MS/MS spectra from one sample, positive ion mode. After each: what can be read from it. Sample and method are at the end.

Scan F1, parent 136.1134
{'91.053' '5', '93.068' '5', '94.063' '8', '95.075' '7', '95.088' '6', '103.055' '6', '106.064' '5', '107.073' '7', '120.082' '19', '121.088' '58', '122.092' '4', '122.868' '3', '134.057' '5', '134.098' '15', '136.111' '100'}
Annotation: The ion is C9H14N+. Class: Pyridines and derivatives. RT 711 s.
Peak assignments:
91.053 = C7H7+ loss of C2H7N
93.068 = C7H9+ loss of C2H5N
94.063 = C6H8N+ loss of C3H6
106.064 = C7H8N+ loss of C2H6
120.082 = C8H10N+ loss of CH4
136.111 = precursor

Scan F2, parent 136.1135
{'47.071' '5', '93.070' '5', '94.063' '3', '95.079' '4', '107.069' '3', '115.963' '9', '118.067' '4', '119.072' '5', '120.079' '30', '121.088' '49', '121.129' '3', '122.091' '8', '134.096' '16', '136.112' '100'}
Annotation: The ion is C9H14N+. Class: Pyridines and derivatives. RT 742 s.
Peak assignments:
93.070 = C7H9+ loss of C2H5N
94.063 = C6H8N+ loss of C3H6
120.079 = C8H10N+ loss of CH4
136.112 = precursor

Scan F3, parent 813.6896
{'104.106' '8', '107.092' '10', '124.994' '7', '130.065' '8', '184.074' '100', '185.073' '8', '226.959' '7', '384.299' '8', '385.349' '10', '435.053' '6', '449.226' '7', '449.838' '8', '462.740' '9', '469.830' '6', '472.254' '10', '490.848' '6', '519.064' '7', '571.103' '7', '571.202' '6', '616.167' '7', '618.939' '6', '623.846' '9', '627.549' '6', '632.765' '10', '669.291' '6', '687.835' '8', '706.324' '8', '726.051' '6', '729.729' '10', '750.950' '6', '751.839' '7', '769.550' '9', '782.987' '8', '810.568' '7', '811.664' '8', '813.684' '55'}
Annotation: [M+H]+ of SM 42:2;O2, C47H93N2O6P (rule-based lipid annotation). RT 688 s.
Peak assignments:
104.106 = C5H14NO+
130.065 = C9H8N+
385.349 = C27H45O+
813.684 = precursor

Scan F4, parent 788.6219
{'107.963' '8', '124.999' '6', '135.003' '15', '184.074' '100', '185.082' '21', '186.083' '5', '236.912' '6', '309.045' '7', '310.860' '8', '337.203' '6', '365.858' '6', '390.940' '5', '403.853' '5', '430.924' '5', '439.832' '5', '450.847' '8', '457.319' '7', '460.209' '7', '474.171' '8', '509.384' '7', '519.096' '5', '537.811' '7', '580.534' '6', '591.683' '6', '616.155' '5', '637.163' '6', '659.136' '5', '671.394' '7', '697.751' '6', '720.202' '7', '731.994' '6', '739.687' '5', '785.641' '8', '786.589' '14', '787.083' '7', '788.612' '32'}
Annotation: Level 3: PC 36:1 | C44H86NO8P | [M+H]+. Only the total of carbons and double bonds is known. RT 722 s.
Peak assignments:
124.999 = C2H6O4P+
185.082 = C9H13O4+
591.683 = C42H87+
788.612 = precursor

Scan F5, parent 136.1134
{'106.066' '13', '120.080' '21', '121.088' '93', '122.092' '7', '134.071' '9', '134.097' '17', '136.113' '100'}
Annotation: The ion is C9H14N+. Class: Pyridines and derivatives. RT 712 s.
Peak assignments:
106.066 = C7H8N+ loss of C2H6
120.080 = C8H10N+ loss of CH4
136.113 = precursor

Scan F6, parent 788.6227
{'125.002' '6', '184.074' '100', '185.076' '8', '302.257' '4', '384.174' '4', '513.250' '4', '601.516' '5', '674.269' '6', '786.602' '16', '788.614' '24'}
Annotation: PC 36:1, C44H86NO8P, [M+H]+; phosphatidylcholine by its class-specific fragments. RT 744 s.

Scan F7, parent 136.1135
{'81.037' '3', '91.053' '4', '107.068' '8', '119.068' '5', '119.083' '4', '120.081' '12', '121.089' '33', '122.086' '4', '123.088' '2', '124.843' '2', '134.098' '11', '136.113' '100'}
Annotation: The ion is C9H14N+. Class: Pyridines and derivatives. RT 744 s.
Peak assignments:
91.053 = C7H7+ loss of C2H7N
120.081 = C8H10N+ loss of CH4
136.113 = precursor

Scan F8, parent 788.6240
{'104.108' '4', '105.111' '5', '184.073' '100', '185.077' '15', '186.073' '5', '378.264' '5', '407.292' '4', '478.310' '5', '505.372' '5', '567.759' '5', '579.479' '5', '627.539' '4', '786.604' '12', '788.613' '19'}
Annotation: Fragments are those of a phosphatidylcholine. Mass fits PC 36:1, C44H86NO8P, as [M+H]+. Only the total of carbons and double bonds is known. RT 723 s.
Peak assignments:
104.108 = C5H14NO+
378.264 = C22H36NO4+
788.613 = precursor

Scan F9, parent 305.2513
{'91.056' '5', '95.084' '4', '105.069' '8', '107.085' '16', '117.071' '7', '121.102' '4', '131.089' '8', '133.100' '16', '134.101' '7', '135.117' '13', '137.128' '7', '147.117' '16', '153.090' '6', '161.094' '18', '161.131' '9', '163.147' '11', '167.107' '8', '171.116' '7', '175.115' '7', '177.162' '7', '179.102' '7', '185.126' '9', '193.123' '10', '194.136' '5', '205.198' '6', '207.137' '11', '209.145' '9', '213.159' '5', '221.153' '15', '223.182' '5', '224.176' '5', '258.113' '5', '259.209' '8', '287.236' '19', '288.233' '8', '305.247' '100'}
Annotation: The ion is C20H33O2+. RT 708 s.
Peak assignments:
91.056 = C7H7+
95.084 = C7H11+
105.069 = C8H9+
107.085 = C8H11+
117.071 = C9H9+
121.102 = C9H13+
133.100 = C10H13+
135.117 = C10H15+
147.117 = C11H15+
153.090 = C9H13O2+
161.094 = C11H13O+
161.131 = C12H17+
163.147 = C12H19+
167.107 = C10H15O2+
177.162 = C13H21+
193.123 = C12H17O2+
207.137 = C13H19O2+ loss of C7H14
221.153 = C14H21O2+ loss of C6H12
287.236 = C20H31O+ loss of H2O
305.247 = precursor

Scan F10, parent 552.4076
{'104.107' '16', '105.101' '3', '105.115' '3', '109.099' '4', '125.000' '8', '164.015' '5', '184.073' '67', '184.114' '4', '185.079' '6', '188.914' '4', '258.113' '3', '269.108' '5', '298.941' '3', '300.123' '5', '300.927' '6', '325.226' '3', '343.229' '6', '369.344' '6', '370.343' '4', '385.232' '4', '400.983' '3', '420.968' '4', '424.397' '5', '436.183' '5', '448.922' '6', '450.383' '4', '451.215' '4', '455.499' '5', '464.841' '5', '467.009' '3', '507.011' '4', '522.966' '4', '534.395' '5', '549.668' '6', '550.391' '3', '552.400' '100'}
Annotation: lysophosphatidylcholine; LPC 20:0; C28H58NO7P; [M+H]+. The spectrum gives chain length, not branching or attachment site. RT 625 s.
Peak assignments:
104.107 = C5H14NO+
125.000 = C2H6O4P+
184.073 = C5H15NO4P+
385.232 = C17H38O7P+
534.395 = C28H57NO6P+ loss of H2O
552.400 = precursor

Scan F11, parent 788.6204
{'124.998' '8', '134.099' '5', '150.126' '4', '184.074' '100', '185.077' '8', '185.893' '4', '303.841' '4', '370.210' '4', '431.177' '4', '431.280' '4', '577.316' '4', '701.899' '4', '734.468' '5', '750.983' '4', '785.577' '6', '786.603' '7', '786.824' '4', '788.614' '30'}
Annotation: phosphatidylcholine; PC 36:1; C44H86NO8P; [M+H]+. Only the total of carbons and double bonds is known. RT 753 s.
Peak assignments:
124.998 = C2H6O4P+
150.126 = C10H16N+
788.614 = precursor

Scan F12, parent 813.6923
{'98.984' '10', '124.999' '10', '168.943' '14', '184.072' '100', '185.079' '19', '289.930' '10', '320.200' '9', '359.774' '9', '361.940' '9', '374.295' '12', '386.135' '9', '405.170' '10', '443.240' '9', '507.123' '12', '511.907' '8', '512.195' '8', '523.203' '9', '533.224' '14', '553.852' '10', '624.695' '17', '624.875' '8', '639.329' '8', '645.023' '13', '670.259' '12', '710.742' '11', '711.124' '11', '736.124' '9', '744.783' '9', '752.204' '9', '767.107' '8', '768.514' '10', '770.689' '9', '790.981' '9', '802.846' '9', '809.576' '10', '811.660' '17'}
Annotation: Lipid: SM 42:2;O2 (C47H93N2O6P, [M+H]+). RT 656 s.
Peak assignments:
98.984 = H4O4P+
184.072 = C5H15NO4P+

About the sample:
Organism: Streptococcus vestibularis
Instrument: maXis
Material: biofilm extract
Data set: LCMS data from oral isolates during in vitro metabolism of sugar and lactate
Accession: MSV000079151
